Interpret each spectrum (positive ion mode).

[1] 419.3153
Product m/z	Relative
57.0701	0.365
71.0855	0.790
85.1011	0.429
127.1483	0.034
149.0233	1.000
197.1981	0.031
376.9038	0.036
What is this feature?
Precursor ion composition C26H43O4+; no structure assigned. Eluted at 1231 s.
Assigned peaks: 149.0233 C8H5O3+; 85.1011 C6H13+; 71.0855 C5H11+; 57.0701 C4H9+

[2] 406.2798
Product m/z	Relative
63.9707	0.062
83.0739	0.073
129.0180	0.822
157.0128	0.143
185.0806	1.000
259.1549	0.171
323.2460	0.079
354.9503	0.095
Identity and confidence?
C20H40NO7+; most likely C20H36O7 as [M+NH4]+. No structure assigned. Class: Carboxylic acids and derivatives. Eluted at 1210 s.
Assigned peaks: 185.0806 C9H13O4+; 157.0128 C6H5O5+; 129.0180 C5H5O4+
Structure candidates for C20H36O7 [M+NH4]+, most likely first: CCCCCCOC(=O)C(O)(CC(=O)OCCCC)CC(=O)OCCCC, p=0.28; CCCCCCOC(=O)CC(O)(CC(=O)OCCCC)C(=O)OCCCC (in silico), p=0.15; tributyl 2-ethoxypropane-1,2,3-tricarboxylate, CCCCOC(=O)CC(CC(=O)OCCCC)(OCC)C(=O)OCCCC, p=0.04; other, p=0.53

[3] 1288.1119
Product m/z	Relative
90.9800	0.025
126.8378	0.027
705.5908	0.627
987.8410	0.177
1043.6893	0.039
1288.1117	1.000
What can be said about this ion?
Unknown. Eluted at 1231 s.

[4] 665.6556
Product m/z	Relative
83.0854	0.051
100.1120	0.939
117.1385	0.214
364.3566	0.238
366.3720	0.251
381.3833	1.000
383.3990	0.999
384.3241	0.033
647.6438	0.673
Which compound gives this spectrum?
C42H85N2O3+; most likely C42H84N2O3 as [M+H]+. No structure assigned. Eluted at 1205 s.
Assigned peaks: 647.6438 C42H83N2O2+ (H2O lost); 383.3990 C24H51N2O+; 381.3833 C24H49N2O+; 366.3720 C24H48NO+; 364.3566 C24H46NO+; 117.1385 C6H17N2+; 100.1120 C6H14N+; 83.0854 C6H11+
Structure candidates for C42H84N2O3 [M+H]+, most likely first: CCCCCCCCCCCCCCCCCC(=O)NCCCCCCNC(=O)CCCCCCCCCCC(O)CCCCCC (in silico), p=0.18; CCCCCCCCCCCCCCCCCC(=O)NCCCCCCNC(=O)CC(O)CCCCCCCCCCCCCCC (in silico), p=0.03; other, p=0.79

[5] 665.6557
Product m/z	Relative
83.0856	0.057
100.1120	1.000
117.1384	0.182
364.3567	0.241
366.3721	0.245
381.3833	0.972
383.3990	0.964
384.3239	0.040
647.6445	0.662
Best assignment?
C42H85N2O3+; most likely C42H84N2O3 as [M+H]+. No structure assigned. Eluted at 1212 s.
Assigned peaks: 647.6445 C42H83N2O2+ (H2O lost); 383.3990 C24H51N2O+; 381.3833 C24H49N2O+; 366.3721 C24H48NO+; 364.3567 C24H46NO+; 117.1384 C6H17N2+; 100.1120 C6H14N+; 83.0856 C6H11+
Structure candidates for C42H84N2O3 [M+H]+, most likely first: CCCCCCCCCCCCCCCCCC(=O)NCCCCCCNC(=O)CCCCCCCCCCC(O)CCCCCC (in silico), p=0.18; CCCCCCCCCCCCCCCCCC(=O)NCCCCCCNC(=O)CC(O)CCCCCCCCCCCCCCC (in silico), p=0.03; other, p=0.79

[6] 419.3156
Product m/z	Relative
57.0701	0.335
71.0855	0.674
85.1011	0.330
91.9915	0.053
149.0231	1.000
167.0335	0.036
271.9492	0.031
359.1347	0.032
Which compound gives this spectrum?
The ion is C26H43O4+. Class: Benzene and substituted derivatives. Eluted at 1206 s.
Assigned peaks: 149.0231 C8H5O3+; 85.1011 C6H13+; 71.0855 C5H11+; 57.0701 C4H9+

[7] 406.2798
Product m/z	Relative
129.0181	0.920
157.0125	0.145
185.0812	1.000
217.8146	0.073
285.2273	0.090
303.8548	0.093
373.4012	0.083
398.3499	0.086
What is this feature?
C20H40NO7+; most likely C20H36O7 as [M+NH4]+. No structure assigned. Eluted at 1217 s.
Assigned peaks: 185.0812 C9H13O4+; 157.0125 C6H5O5+; 129.0181 C5H5O4+
Structure candidates for C20H36O7 [M+NH4]+, most likely first: CCCCCCOC(=O)C(O)(CC(=O)OCCCC)CC(=O)OCCCC, p=0.28; CCCCCCOC(=O)CC(O)(CC(=O)OCCCC)C(=O)OCCCC (in silico), p=0.15; tributyl 2-ethoxypropane-1,2,3-tricarboxylate, CCCCOC(=O)CC(CC(=O)OCCCC)(OCC)C(=O)OCCCC, p=0.04; other, p=0.53

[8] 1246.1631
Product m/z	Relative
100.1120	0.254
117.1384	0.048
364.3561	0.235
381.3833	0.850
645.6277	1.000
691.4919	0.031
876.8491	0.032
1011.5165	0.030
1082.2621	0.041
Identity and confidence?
Unassigned. Eluted at 1222 s.

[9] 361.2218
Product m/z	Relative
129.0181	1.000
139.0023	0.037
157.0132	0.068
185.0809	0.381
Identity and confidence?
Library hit: Tributyl citrate; C18H32O7; [M+H]+; CCCCOC(=O)CC(O)(CC(=O)OCCCC)C(=O)OCCCC. Eluted at 1224 s.
Assigned peaks: 185.0809 C9H13O4+; 157.0132 C6H5O5+; 129.0181 C5H5O4+

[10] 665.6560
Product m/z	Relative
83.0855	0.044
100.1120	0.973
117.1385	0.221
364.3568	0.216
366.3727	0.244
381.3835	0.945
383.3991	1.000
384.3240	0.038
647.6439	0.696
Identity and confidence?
C42H85N2O3+; most likely C42H84N2O3 as [M+H]+. No structure assigned. Class: Fatty Acyls. Eluted at 1218 s.
Assigned peaks: 647.6439 C42H83N2O2+ (H2O lost); 383.3991 C24H51N2O+; 381.3835 C24H49N2O+; 366.3727 C24H48NO+; 364.3568 C24H46NO+; 117.1385 C6H17N2+; 100.1120 C6H14N+; 83.0855 C6H11+
Structure candidates for C42H84N2O3 [M+H]+, most likely first: CCCCCCCCCCCCCCCCCC(=O)NCCCCCCNC(=O)CCCCCCCCCCC(O)CCCCCC (in silico), p=0.18; CCCCCCCCCCCCCCCCCC(=O)NCCCCCCNC(=O)CC(O)CCCCCCCCCCCCCCC (in silico), p=0.03; other, p=0.79

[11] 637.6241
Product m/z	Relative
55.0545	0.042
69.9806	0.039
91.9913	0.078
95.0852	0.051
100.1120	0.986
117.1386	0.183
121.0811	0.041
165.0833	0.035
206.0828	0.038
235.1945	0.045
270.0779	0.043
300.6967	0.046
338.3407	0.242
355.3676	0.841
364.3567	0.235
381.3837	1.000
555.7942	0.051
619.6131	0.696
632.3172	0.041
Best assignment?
C40H81N2O3+; most likely C40H80N2O3 as [M+H]+. No structure assigned. Eluted at 1222 s.
Assigned peaks: 619.6131 C40H79N2O2+ (H2O lost); 381.3837 C24H49N2O+; 364.3567 C24H46NO+; 355.3676 C22H47N2O+; 338.3407 C22H44NO+; 117.1386 C6H17N2+; 100.1120 C6H14N+; 95.0852 C7H11+; 55.0545 C4H7+

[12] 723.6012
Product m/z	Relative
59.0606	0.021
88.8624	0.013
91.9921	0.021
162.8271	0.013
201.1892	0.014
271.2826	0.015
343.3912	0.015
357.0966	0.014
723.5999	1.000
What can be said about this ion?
Unassigned. Eluted at 1208 s.

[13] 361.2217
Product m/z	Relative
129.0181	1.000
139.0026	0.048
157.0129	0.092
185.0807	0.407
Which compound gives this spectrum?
[M+H]+ of Tributyl citrate (C18H32O7); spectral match. CCCCOC(=O)CC(O)(CC(=O)OCCCC)C(=O)OCCCC. Eluted at 1213 s.
Assigned peaks: 185.0807 C9H13O4+; 157.0129 C6H5O5+; 129.0181 C5H5O4+

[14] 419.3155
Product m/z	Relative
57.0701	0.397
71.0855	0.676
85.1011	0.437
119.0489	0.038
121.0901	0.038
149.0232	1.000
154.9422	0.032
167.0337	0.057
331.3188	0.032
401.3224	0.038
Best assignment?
The ion is C26H43O4+. Class: Benzene and substituted derivatives. Eluted at 1222 s.
Assigned peaks: 167.0337 C8H7O4+; 149.0232 C8H5O3+; 85.1011 C6H13+; 71.0855 C5H11+; 57.0701 C4H9+

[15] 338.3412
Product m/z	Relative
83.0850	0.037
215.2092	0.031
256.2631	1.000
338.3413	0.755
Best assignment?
The ion is C22H44NO+. Eluted at 1224 s.
Assigned peaks: 338.3413 precursor; 256.2631 C16H34NO+ (C6H10 lost)

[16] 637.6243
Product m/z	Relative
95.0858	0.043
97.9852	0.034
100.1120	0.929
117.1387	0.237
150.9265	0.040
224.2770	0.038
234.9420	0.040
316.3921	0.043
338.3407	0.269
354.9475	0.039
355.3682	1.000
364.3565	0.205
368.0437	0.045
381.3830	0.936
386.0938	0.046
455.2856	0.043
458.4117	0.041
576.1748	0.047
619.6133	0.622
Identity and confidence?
C40H81N2O3+; most likely C40H80N2O3 as [M+H]+. No structure assigned. Class: Fatty Acyls. Eluted at 1208 s.
Assigned peaks: 619.6133 C40H79N2O2+ (H2O lost); 381.3830 C24H49N2O+; 364.3565 C24H46NO+; 355.3682 C22H47N2O+; 338.3407 C22H44NO+; 117.1387 C6H17N2+; 100.1120 C6H14N+; 95.0858 C7H11+

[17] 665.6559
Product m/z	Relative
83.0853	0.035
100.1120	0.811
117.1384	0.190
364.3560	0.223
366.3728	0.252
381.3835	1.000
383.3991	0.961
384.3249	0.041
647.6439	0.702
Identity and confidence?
C42H85N2O3+; most likely C42H84N2O3 as [M+H]+. No structure assigned. Eluted at 1232 s.
Assigned peaks: 647.6439 C42H83N2O2+ (H2O lost); 383.3991 C24H51N2O+; 381.3835 C24H49N2O+; 366.3728 C24H48NO+; 364.3560 C24H46NO+; 117.1384 C6H17N2+; 100.1120 C6H14N+
Structure candidates for C42H84N2O3 [M+H]+, most likely first: CCCCCCCCCCCCCCCCCC(=O)NCCCCCCNC(=O)CCCCCCCCCCC(O)CCCCCC (in silico), p=0.18; CCCCCCCCCCCCCCCCCC(=O)NCCCCCCNC(=O)CC(O)CCCCCCCCCCCCCCC (in silico), p=0.03; other, p=0.79

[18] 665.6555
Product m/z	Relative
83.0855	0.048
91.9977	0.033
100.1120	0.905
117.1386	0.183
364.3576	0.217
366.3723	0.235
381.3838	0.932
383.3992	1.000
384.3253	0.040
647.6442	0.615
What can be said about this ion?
C42H85N2O3+; most likely C42H84N2O3 as [M+H]+. No structure assigned. Eluted at 1225 s.
Assigned peaks: 647.6442 C42H83N2O2+ (H2O lost); 383.3992 C24H51N2O+; 381.3838 C24H49N2O+; 366.3723 C24H48NO+; 364.3576 C24H46NO+; 117.1386 C6H17N2+; 100.1120 C6H14N+; 83.0855 C6H11+
Structure candidates for C42H84N2O3 [M+H]+, most likely first: CCCCCCCCCCCCCCCCCC(=O)NCCCCCCNC(=O)CCCCCCCCCCC(O)CCCCCC (in silico), p=0.18; CCCCCCCCCCCCCCCCCC(=O)NCCCCCCNC(=O)CC(O)CCCCCCCCCCCCCCC (in silico), p=0.03; other, p=0.79

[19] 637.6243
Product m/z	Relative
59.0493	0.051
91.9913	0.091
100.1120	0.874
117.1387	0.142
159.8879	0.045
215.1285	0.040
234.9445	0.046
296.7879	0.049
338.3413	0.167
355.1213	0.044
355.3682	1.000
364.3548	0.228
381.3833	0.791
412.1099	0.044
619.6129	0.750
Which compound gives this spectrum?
C40H81N2O3+; most likely C40H80N2O3 as [M+H]+. No structure assigned. Eluted at 1215 s.
Assigned peaks: 619.6129 C40H79N2O2+ (H2O lost); 381.3833 C24H49N2O+; 355.3682 C22H47N2O+; 338.3413 C22H44NO+; 117.1387 C6H17N2+; 100.1120 C6H14N+; 59.0493 C3H7O+

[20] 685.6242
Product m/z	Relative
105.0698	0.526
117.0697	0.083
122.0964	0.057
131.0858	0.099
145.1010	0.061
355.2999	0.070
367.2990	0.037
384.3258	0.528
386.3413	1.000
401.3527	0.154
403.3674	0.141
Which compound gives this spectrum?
Best ion formula, uncertain: C44H81N2O3+. Eluted at 1207 s.
Assigned peaks: 403.3674 C26H47N2O+; 401.3527 C26H45N2O+; 386.3413 C26H44NO+; 384.3258 C26H42NO+; 355.2999 C25H39O+; 145.1010 C11H13+; 131.0858 C10H11+; 122.0964 C8H12N+; 117.0697 C9H9+; 105.0698 C8H9+
Structure candidates for C44H80N2O3 [M+H]+, most likely first: CCCCCCCCCCCCCCCCCC(=O)NCc1cccc(CNC(=O)CCCCCCCCCCC(O)CCCCCC)c1, p=0.15; CCCCCCCCCCCCCCCCCC(=O)NCc1ccc(CNC(=O)CCCCCCCCCCC(O)CCCCCC)cc1 (in silico), p=0.04; other, p=0.81

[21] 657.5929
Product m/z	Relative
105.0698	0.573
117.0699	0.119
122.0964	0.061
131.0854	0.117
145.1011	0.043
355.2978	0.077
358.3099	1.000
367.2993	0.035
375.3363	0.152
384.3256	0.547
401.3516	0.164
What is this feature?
Best ion formula, uncertain: C42H77N2O3+. Eluted at 1221 s.
Assigned peaks: 401.3516 C26H45N2O+; 384.3256 C26H42NO+; 375.3363 C24H43N2O+; 358.3099 C24H40NO+; 355.2978 C25H39O+; 145.1011 C11H13+; 131.0854 C10H11+; 122.0964 C8H12N+; 117.0699 C9H9+; 105.0698 C8H9+

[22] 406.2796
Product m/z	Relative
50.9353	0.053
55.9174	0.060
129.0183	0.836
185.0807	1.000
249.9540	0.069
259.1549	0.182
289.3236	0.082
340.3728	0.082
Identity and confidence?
C20H40NO7+; most likely C20H36O7 as [M+NH4]+. No structure assigned. Eluted at 1231 s.
Assigned peaks: 185.0807 C9H13O4+; 129.0183 C5H5O4+
Structure candidates for C20H36O7 [M+NH4]+, most likely first: CCCCCCOC(=O)C(O)(CC(=O)OCCCC)CC(=O)OCCCC, p=0.28; CCCCCCOC(=O)CC(O)(CC(=O)OCCCC)C(=O)OCCCC (in silico), p=0.15; tributyl 2-ethoxypropane-1,2,3-tricarboxylate, CCCCOC(=O)CC(CC(=O)OCCCC)(OCC)C(=O)OCCCC, p=0.04; other, p=0.53

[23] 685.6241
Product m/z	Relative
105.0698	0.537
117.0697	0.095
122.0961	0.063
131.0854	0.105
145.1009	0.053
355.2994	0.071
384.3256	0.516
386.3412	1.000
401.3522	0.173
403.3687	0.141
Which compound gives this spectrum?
Best ion formula, uncertain: C44H81N2O3+. Eluted at 1227 s.
Assigned peaks: 403.3687 C26H47N2O+; 401.3522 C26H45N2O+; 386.3412 C26H44NO+; 384.3256 C26H42NO+; 355.2994 C25H39O+; 145.1009 C11H13+; 131.0854 C10H11+; 122.0961 C8H12N+; 117.0697 C9H9+; 105.0698 C8H9+
Structure candidates for C44H80N2O3 [M+H]+, most likely first: CCCCCCCCCCCCCCCCCC(=O)NCc1cccc(CNC(=O)CCCCCCCCCCC(O)CCCCCC)c1, p=0.15; CCCCCCCCCCCCCCCCCC(=O)NCc1ccc(CNC(=O)CCCCCCCCCCC(O)CCCCCC)cc1 (in silico), p=0.04; other, p=0.81

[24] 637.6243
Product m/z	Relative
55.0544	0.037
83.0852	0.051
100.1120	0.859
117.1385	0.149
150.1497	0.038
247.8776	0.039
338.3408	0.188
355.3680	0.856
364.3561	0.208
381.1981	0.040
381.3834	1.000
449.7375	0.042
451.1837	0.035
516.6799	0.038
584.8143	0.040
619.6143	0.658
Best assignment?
C40H81N2O3+; most likely C40H80N2O3 as [M+H]+. No structure assigned. Eluted at 1229 s.
Assigned peaks: 619.6143 C40H79N2O2+ (H2O lost); 381.3834 C24H49N2O+; 364.3561 C24H46NO+; 355.3680 C22H47N2O+; 338.3408 C22H44NO+; 117.1385 C6H17N2+; 100.1120 C6H14N+; 83.0852 C6H11+

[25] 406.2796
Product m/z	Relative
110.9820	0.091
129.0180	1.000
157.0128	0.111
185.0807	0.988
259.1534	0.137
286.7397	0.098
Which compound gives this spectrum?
C20H40NO7+; most likely C20H36O7 as [M+NH4]+. No structure assigned. Eluted at 1224 s.
Assigned peaks: 259.1534 C13H23O5+; 185.0807 C9H13O4+; 157.0128 C6H5O5+; 129.0180 C5H5O4+
Structure candidates for C20H36O7 [M+NH4]+, most likely first: CCCCCCOC(=O)C(O)(CC(=O)OCCCC)CC(=O)OCCCC, p=0.28; CCCCCCOC(=O)CC(O)(CC(=O)OCCCC)C(=O)OCCCC (in silico), p=0.15; tributyl 2-ethoxypropane-1,2,3-tricarboxylate, CCCCOC(=O)CC(CC(=O)OCCCC)(OCC)C(=O)OCCCC, p=0.04; other, p=0.53

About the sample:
Organism or sample type: Homo sapiens
MS platform: Thermo Q Exactive Orbitrap
Strain: A549
Material: lung cancer cells
Method: reversed phase C30, positive mode
Time: 24 hours
Genotype: wild type
Treatment: 13C3 serine tracer
Data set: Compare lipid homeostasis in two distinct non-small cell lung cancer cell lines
